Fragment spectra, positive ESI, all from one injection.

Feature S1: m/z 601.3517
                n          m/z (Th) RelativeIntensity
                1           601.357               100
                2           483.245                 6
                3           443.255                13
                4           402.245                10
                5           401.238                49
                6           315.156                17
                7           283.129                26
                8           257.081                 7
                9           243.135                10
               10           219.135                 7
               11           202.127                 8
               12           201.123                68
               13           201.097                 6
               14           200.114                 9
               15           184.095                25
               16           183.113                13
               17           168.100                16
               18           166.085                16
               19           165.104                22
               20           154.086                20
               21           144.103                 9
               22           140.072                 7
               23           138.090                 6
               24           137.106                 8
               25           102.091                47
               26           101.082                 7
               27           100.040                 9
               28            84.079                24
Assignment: C27H48N6O9, seen as [M+H]+; assigned to deferrioxamine E, O=C1CCC(O)=NCCCCCN(O)C(=O)CCC(O)=NCCCCCN(O)C(=O)CCC(O)=NCCCCCN1O. Observed at 2.4 min.
Candidates for C27H48N6O9 [M+H]+, with the chance of each: deferrioxamine E, O=C1CCC(O)=NCCCCCN(O)C(=O)CCC(O)=NCCCCCN(O)C(=O)CCC(O)=NCCCCCN1O (0.91); something else (0.09)

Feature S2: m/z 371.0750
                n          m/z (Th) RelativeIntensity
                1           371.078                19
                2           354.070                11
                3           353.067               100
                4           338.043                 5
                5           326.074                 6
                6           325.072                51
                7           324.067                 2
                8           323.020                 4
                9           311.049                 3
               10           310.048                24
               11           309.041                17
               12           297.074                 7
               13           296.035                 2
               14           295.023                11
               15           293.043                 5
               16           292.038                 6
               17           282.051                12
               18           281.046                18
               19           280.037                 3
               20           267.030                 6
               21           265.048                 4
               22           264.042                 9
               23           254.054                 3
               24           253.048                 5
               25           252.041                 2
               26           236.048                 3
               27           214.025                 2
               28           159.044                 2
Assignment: Likely formula C19H14O8 ([M+H]+, ion C19H15O8+). Observed at 3.2 min.
Candidates for C19H14O8 [M+H]+, with the chance of each: COc1ccc2c(c1OC)C(=O)c1c3c(c(CO)c(O)c1C2=O)C(=O)OC3 (0.08); COc1c(O)ccc2oc3cc4c(c(OC)c3c(=O)c12)C1(O)C=COC1O4 (in silico) (0.05); something else (0.87)

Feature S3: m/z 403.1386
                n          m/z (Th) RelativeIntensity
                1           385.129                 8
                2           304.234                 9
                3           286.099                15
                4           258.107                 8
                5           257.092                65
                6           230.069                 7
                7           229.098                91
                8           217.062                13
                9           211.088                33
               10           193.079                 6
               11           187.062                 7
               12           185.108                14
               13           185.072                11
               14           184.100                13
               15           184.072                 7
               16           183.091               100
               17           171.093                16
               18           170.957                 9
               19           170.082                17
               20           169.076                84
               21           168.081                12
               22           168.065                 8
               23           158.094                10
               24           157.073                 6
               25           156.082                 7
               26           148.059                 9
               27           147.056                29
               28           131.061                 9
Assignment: Likely formula C22H18N4O4 ([M+H]+, ion C22H19N4O4+). Observed at 2.9 min.
Candidates, with the chance of each: Fumigatoside F, CC1NC2N(C1=O)c1ccccc1C2(O)CC(C(=O)O)n1cnc2ccccc2c1=O as [M+H-H2O]+ (0.09); Tryptoquivaline F, CC1NC2N(C1=O)c1ccccc1C21CC(n2cnc3ccccc3c2=O)C(=O)O1 as [M+H]+ (0.09); something else (0.82)

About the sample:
Instrument: Maxis II HD Bruker q-TOF
Sample metadata: run type: standard
Dataset: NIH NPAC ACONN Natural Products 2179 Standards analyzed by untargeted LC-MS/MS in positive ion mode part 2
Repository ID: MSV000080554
